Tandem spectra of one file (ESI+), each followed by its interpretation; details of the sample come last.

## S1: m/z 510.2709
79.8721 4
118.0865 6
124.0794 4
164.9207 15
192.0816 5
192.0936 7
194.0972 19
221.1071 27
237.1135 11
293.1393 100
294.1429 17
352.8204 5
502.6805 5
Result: No annotation. Observed at 238 s.

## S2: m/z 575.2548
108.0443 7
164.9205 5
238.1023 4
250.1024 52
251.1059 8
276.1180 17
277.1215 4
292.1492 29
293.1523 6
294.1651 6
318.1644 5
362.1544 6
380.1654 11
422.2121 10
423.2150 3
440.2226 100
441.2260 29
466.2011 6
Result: [M+H]+ of C33H35FN2O6. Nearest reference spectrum para-Hydroxyatorvastatin, CC(C)c1c(C(=O)Nc2ccc(O)cc2)c(-c2ccccc2)c(-c2ccc(F)cc2)n1CCC(O)CC(O)CC(=O)O; the fit is partial, so an isomer is as likely. Alternative with the same formula: ortho-Hydroxyatorvastatin (CC(C)c1c(C(=O)Nc2ccccc2O)c(-c2ccccc2)c(-c2ccc(F)cc2)n1CCC(O)CC(O)CC(=O)O). Observed at 248 s.
Annotated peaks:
250.1024 C17H13FN+
276.1180 C19H15FN+
292.1492 C20H19FN+
294.1651 C20H21FN+

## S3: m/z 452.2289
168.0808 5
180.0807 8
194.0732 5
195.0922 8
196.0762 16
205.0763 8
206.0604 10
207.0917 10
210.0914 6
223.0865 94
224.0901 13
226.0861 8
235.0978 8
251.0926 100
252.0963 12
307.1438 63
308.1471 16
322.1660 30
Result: Ion C24H30N5O4+, likely [M+H]+ of C24H29N5O4; structure open. Likely class: Carboxylic acids and derivatives. Estimated probability 0.97. Observed at 254 s.
Annotated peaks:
168.0808 C12H10N+
180.0807 C13H10N+
195.0922 C13H11N2+
196.0762 C13H10NO+
205.0763 C14H9N2+
206.0604 C14H8NO+
207.0917 C14H11N2+
210.0914 C14H12NO+
223.0865 C14H11N2O+
226.0861 C14H12NO2+
235.0978 C14H11N4+
251.0926 C14H11N4O+
307.1438 C19H19N2O2+ loss of C5H11N3O2
322.1660 C18H20N5O+ loss of C6H10O3
Ranked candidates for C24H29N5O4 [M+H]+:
CCCCC(=O)N(Cc1ccc(-c2ccccc2-c2nn[nH]n2)c(O)c1)C(C(=O)O)C(C)C (in silico): 9%
Valeryl-4-hydroxyvalsartan, CC(O)CCC(=O)N(Cc1ccc(-c2ccccc2-c2nn[nH]n2)cc1)C(C(=O)O)C(C)C: 4%
not listed: 87%

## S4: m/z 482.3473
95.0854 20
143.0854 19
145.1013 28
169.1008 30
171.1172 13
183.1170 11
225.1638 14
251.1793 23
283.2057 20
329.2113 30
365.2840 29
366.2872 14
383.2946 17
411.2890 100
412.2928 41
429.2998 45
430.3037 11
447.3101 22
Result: Ion C27H48NO6+, likely [M+NH4]+ of C27H44O6; structure open. Likely class: Steroids and steroid derivatives. Estimated probability 0.93. Observed at 254 s.
Annotated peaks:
95.0854 C7H11+
143.0854 C11H11+
145.1013 C11H13+
169.1008 C13H13+
171.1172 C13H15+
183.1170 C14H15+
225.1638 C17H21+
251.1793 C19H23+
365.2840 C26H37O+ loss of CH11NO5
383.2946 C26H39O2+ loss of CH9NO4
411.2890 C27H39O3+ loss of H9NO3
429.2998 C27H41O4+ loss of 2 H2O + NH3
447.3101 C27H43O5+ loss of H2O + NH3
Ranked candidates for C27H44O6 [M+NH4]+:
Ecdysone, CC(C(O)CCC(C)(C)O)C1CCC2(O)C3=CC(=O)C4CC(O)C(O)CC4(C)C3CCC12C: 15%
Ponasterone A, CC(C)CCC(O)C(C)(O)C1CCC2(O)C3=CC(=O)C4CC(O)C(O)CC4(C)C3CCC12C: 8%
CC(=CCCC(C)C1CCC2C3C(O)CC4CC(O)CC(O)C4(C)C3CC(O)C12C)C(=O)O: 3%
not listed: 74%

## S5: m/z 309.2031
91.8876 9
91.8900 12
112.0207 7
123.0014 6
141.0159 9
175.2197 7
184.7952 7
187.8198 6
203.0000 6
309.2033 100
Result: Unassigned. Observed at 259 s.

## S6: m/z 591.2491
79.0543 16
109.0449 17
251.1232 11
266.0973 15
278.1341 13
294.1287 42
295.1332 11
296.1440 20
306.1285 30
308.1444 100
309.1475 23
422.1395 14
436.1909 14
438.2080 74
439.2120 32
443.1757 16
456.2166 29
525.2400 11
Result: Ion C33H36FN2O7+, likely [M+H]+ of C33H35FN2O7; structure open. Estimated probability 0.92. Observed at 263 s.
Annotated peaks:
79.0543 C6H7+
109.0449 C7H6F+
278.1341 C19H17FN+
422.1395 C24H21FNO5+ loss of C9H15NO2
438.2080 C26H29FNO4+ loss of C7H7NO3
456.2166 C29H30NO4+ loss of C4H6FNO3

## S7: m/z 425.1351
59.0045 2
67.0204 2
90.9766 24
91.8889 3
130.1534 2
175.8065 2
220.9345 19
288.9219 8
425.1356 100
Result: Unassigned. Observed at 265 s.

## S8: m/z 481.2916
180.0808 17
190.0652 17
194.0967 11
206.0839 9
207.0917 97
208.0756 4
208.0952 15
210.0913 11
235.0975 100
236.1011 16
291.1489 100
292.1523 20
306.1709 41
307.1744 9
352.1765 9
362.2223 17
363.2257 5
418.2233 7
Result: Ion C26H37N6O3+, likely [M+NH4]+ of C26H33N5O3; structure open. Likely class: Carboxylic acids and derivatives. Estimated probability 0.92. Observed at 269 s.
Annotated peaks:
180.0808 C13H10N+
190.0652 C14H8N+
194.0967 C14H12N+
207.0917 C14H11N2+
208.0756 C14H10NO+
210.0913 C14H12NO+
235.0975 C14H11N4+
291.1489 C19H19N2O+ loss of C7H18N4O2
306.1709 C18H20N5+ loss of C8H17NO3
352.1765 C19H22N5O2+ loss of C7H15NO
362.2223 C23H28N3O+ loss of C3H9N3O2
418.2233 C24H28N5O2+ loss of C2H9NO
Ranked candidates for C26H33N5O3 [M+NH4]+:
CCCCC(=O)N(Cc1ccc(-c2ccccc2-c2nn[nH]n2)cc1)C(C(=O)OCC)C(C)C: 48%
CCCCC(=O)N(Cc1ccc(-c2ccccc2-c2nn[nH]n2)cc1)C(CCC)C(=O)OCC: 3%
not listed: 49%

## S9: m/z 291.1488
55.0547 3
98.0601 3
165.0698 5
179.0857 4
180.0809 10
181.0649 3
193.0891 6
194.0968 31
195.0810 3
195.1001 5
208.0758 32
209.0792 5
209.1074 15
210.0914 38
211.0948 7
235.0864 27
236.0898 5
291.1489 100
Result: The ion is best explained as C19H19N2O+. Possibly an in-source product of S8. Observed at 270 s.
Annotated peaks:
55.0547 C4H7+
98.0601 C5H8NO+ loss of C14H11N
165.0698 C13H9+ loss of C6H10N2O
179.0857 C14H11+ loss of C5H8N2O
180.0809 C13H10N+ loss of C6H9NO
181.0649 C13H9O+ loss of C6H10N2
193.0891 C14H11N+•
194.0968 C14H12N+ loss of C5H7NO
195.0810 C14H11O+ loss of C5H8N2
208.0758 C14H10NO+ loss of C5H9N
209.1074 C14H13N2+ loss of C5H6O
210.0914 C14H12NO+ loss of C5H7N
235.0864 C15H11N2O+ loss of C4H8
291.1489 C19H19N2O+ precursor

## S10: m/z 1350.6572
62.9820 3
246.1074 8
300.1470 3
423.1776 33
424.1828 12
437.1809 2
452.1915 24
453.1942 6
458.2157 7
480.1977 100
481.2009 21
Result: Not annotated. Observed at 271 s.

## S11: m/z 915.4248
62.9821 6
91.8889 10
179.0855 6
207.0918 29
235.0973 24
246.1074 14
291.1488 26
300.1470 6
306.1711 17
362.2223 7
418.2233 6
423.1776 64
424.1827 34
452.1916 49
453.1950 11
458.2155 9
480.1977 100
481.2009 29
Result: Not annotated. Observed at 272 s.

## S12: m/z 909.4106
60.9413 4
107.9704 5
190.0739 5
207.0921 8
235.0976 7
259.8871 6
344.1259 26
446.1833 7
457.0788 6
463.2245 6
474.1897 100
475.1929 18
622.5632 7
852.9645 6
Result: No confident match or formula. Observed at 272 s.

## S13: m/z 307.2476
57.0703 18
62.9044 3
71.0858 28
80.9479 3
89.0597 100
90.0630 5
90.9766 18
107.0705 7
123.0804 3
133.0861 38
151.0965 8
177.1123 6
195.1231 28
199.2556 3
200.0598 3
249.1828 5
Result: The ion is C16H35O5+. Likely class: Organooxygen compounds. Estimated probability 1.00. Observed at 284 s.
Annotated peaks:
57.0703 C4H9+
71.0858 C5H11+
89.0597 C4H9O2+
107.0705 C4H11O3+
133.0861 C6H13O3+ loss of C10H22O2
151.0965 C6H15O4+ loss of C10H20O
177.1123 C8H17O4+ loss of C8H18O
195.1231 C8H19O5+ loss of C8H16

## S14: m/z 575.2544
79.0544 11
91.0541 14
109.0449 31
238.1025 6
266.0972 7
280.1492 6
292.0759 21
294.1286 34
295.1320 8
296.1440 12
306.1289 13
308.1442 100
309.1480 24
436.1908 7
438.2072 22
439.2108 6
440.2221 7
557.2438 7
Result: Ion C33H36FN2O6+, likely [M+H]+ of C33H35FN2O6; structure open. Estimated probability 0.95. Observed at 287 s.
Annotated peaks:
91.0541 C7H7+
109.0449 C7H6F+
238.1025 C16H13FN+
280.1492 C19H19FN+
306.1289 C20H17FNO+
557.2438 C33H34FN2O5+ loss of H2O
Ranked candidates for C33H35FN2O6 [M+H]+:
CC(C)C1(C(=O)Nc2ccccc2)C(=O)N(CCC(O)CC(O)CC(=O)O)C(c2ccc(F)cc2)=C1c1ccccc1: 30%
CC(C)c1c(C(=O)Nc2ccccc2)c(-c2ccccc2O)c(-c2ccc(F)cc2)n1CCC(O)CC(O)CC(=O)O (in silico): 3%
not listed: 67%

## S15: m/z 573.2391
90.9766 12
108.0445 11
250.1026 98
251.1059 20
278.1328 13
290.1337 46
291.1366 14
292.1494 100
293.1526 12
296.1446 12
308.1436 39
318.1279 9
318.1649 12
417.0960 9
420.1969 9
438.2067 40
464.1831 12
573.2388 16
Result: Ion C33H34FN2O6+, likely [M+H]+ of C33H33FN2O6; structure open. Estimated probability 0.95. Observed at 290 s.
Annotated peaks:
108.0445 C6H6NO+
250.1026 C17H13FN+
290.1337 C20H17FN+
292.1494 C20H19FN+
296.1446 C19H19FNO+
318.1649 C22H21FN+
573.2388 C33H34FN2O6+ precursor

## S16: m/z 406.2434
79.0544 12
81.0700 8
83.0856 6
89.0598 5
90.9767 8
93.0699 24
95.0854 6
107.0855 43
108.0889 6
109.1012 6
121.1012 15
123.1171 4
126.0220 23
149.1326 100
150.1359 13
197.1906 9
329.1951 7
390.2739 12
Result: Ion C19H36NO8+, likely [M+NH4]+ of C19H32O8; structure open. Likely class: Carboxylic acids and derivatives. Estimated probability 0.94. Observed at 293 s.
Annotated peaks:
79.0544 C6H7+
81.0700 C6H9+
83.0856 C6H11+
89.0598 C4H9O2+
93.0699 C7H9+
95.0854 C7H11+
107.0855 C8H11+
109.1012 C8H13+
121.1012 C9H13+
123.1171 C9H15+
149.1326 C11H17+
197.1906 C13H25O+
329.1951 C17H29O6+ loss of C2H7NO2

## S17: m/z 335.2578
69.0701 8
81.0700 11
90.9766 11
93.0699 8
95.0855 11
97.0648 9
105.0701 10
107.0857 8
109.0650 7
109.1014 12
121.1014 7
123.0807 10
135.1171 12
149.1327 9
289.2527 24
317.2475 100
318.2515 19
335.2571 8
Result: The ion is C21H35O3+. Estimated probability 0.98. Observed at 294 s.
Annotated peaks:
69.0701 C5H9+
81.0700 C6H9+
93.0699 C7H9+
95.0855 C7H11+
97.0648 C6H9O+
105.0701 C8H9+
107.0857 C8H11+
109.0650 C7H9O+
109.1014 C8H13+
121.1014 C9H13+
123.0807 C8H11O+
135.1171 C10H15+
149.1327 C11H17+ loss of C10H18O3
289.2527 C20H33O+ loss of CH2O2
317.2475 C21H33O2+ loss of H2O
335.2571 C21H35O3+ precursor

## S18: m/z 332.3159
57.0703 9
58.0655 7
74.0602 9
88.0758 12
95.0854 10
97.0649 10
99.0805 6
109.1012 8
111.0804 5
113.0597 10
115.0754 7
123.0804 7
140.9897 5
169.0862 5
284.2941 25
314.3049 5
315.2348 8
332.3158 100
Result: Best ion formula, uncertain: C19H42NO3+. Estimated probability 0.90. Observed at 297 s.
Annotated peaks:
57.0703 C4H9+
58.0655 C3H8N+
74.0602 C3H8NO+
88.0758 C4H10NO+
95.0854 C7H11+
97.0649 C6H9O+
99.0805 C6H11O+
109.1012 C8H13+
111.0804 C7H11O+
113.0597 C6H9O2+
115.0754 C6H11O2+
123.0804 C8H11O+
284.2941 C18H38NO+ loss of CH4O2
314.3049 C19H40NO2+ loss of H2O
332.3158 C19H42NO3+ precursor

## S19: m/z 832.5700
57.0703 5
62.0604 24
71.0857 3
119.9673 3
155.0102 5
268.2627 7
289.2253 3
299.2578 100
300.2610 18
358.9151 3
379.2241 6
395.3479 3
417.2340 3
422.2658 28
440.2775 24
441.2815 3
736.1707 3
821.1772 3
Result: No confident match or formula. Observed at 299 s.

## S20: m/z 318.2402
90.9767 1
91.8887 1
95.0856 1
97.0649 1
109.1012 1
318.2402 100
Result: The ion is C18H33NNaO2+. This ion alone may not settle the call. Estimated probability 0.96. Observed at 315 s.
Annotated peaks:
95.0856 C7H11+
97.0649 C6H9O+
109.1012 C8H13+
318.2402 C18H33NNaO2+ precursor

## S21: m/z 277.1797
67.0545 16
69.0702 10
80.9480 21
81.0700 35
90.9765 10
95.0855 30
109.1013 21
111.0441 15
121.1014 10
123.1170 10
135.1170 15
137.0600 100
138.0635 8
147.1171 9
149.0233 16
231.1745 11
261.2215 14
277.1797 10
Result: The ion is C17H25O3+. Estimated probability 1.00. Observed at 316 s.
Annotated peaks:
67.0545 C5H7+
69.0702 C5H9+
81.0700 C6H9+ loss of C11H16O3
95.0855 C7H11+ loss of C10H14O3
109.1013 C8H13+ loss of C9H12O3
111.0441 C6H7O2+ loss of C11H18O
121.1014 C9H13+ loss of C8H12O3
123.1170 C9H15+ loss of C8H10O3
135.1170 C10H15+ loss of C7H10O3
137.0600 C8H9O2+ loss of C9H16O
147.1171 C11H15+ loss of C6H10O3
149.0233 C8H5O3+ loss of C9H20
231.1745 C16H23O+ loss of CH2O2
277.1797 C17H25O3+ precursor

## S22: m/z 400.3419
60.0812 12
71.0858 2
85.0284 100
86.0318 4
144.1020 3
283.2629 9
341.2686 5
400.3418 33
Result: The ion is C23H46NO4+. Likely class: Fatty Acyls. Estimated probability 1.00. Observed at 320 s.
Annotated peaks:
60.0812 C3H10N+
85.0284 C4H5O2+
283.2629 C18H35O2+ loss of C5H11NO2
341.2686 C20H37O4+ loss of C3H9N
400.3418 C23H46NO4+ precursor

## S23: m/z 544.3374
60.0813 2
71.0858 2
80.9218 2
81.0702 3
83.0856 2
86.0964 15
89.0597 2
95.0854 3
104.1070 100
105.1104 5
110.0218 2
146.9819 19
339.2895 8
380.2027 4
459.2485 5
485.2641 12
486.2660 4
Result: C26H52NO7P, seen as [M+Na]+: LPC 18:1. Belongs to lysophosphatidylcholine. Observed at 324 s.
Annotated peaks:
81.0702 C6H9+
83.0856 C6H11+
86.0964 C5H12N+
95.0854 C7H11+
104.1070 C5H14NO+
146.9819 C2H5NaO4P+
339.2895 C21H39O3+
485.2641 C23H43NaO7P+ loss of C3H9N

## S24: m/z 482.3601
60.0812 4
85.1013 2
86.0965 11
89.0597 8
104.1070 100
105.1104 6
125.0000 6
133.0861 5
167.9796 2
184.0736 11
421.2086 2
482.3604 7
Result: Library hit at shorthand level: LPC O-16:0 | C24H52NO6P | [M+H]+. (ether lysophosphatidylcholine). Observed at 326 s.
Annotated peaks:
60.0812 C3H10N+
85.1013 C6H13+
86.0965 C5H12N+
104.1070 C5H14NO+
125.0000 C2H6O4P+
184.0736 C5H15NO4P+
482.3604 C24H53NO6P+ precursor

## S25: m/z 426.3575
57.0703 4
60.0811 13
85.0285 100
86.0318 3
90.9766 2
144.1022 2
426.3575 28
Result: The ion is C25H48NO4+. Likely class: Fatty Acyls. Estimated probability 1.00. Observed at 327 s.
Annotated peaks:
60.0811 C3H10N+
85.0285 C4H5O2+
426.3575 C25H48NO4+ precursor

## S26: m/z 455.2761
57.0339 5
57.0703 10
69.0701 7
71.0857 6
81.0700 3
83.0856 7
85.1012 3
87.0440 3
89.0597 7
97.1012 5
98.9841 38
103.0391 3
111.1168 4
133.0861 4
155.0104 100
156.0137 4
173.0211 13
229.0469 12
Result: The ion is C21H44O8P+. Likely class: Glycerophospholipids. Estimated probability 0.98. Observed at 327 s.
Annotated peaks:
57.0339 C3H5O+
57.0703 C4H9+
69.0701 C5H9+
71.0857 C5H11+
83.0856 C6H11+
89.0597 C4H9O2+
97.1012 C7H13+
98.9841 H4O4P+
155.0104 C3H8O5P+
173.0211 C3H10O6P+
229.0469 C6H14O7P+

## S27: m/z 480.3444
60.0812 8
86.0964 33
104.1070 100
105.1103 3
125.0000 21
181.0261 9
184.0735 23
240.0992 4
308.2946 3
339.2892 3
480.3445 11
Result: The ion is C24H51NO6P+. Likely class: Glycerophospholipids. Estimated probability 1.00. Observed at 327 s.
Annotated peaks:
60.0812 C3H10N+
86.0964 C5H12N+
104.1070 C5H14NO+
125.0000 C2H6O4P+
181.0261 C5H10O5P+
184.0735 C5H15NO4P+
240.0992 C8H19NO5P+
480.3445 C24H51NO6P+ precursor

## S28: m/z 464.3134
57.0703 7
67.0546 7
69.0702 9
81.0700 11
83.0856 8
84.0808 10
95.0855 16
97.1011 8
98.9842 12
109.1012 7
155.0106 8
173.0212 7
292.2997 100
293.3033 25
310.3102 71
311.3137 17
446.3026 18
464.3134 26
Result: Ion C23H47NO6P+, likely [M+H]+ of C23H46NO6P; structure open. Likely class: Glycerophospholipids. Estimated probability 0.96. Observed at 330 s.
Annotated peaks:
57.0703 C4H9+
67.0546 C5H7+
69.0702 C5H9+
81.0700 C6H9+
83.0856 C6H11+
84.0808 C5H10N+
95.0855 C7H11+
97.1011 C7H13+
98.9842 H4O4P+
109.1012 C8H13+
155.0106 C3H8O5P+
173.0212 C3H10O6P+
292.2997 C20H38N+ loss of C3H9O6P
310.3102 C20H40NO+ loss of C3H7O5P
446.3026 C23H45NO5P+ loss of H2O
464.3134 C23H47NO6P+ precursor
Ranked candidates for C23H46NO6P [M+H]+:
CCCCCC=CCC=CCCCCCCCCNCCOP(=O)(O)OCC(O)CO (in silico): 13%
not listed: 87%

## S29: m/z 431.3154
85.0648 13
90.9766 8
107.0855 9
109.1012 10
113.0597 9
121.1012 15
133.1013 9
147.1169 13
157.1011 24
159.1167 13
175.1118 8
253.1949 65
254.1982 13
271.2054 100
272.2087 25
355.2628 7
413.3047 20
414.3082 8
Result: The ion is C27H43O4+. Likely class: Steroids and steroid derivatives. Estimated probability 1.00. Observed at 331 s.
Annotated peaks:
85.0648 C5H9O+
107.0855 C8H11+
109.1012 C8H13+
113.0597 C6H9O2+
121.1012 C9H13+
133.1013 C10H13+
147.1169 C11H15+
157.1011 C12H13+
159.1167 C12H15+
175.1118 C12H15O+
253.1949 C19H25+ loss of C8H18O4
271.2054 C19H27O+ loss of C8H16O3
355.2628 C24H35O2+ loss of C3H8O2
413.3047 C27H41O3+ loss of H2O

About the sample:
Species: Homo sapiens
MS platform: Q Exactive
Preparation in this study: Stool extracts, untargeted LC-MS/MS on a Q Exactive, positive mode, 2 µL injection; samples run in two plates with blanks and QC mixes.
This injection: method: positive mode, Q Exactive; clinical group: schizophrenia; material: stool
Data set: Schizophrenia and aging study
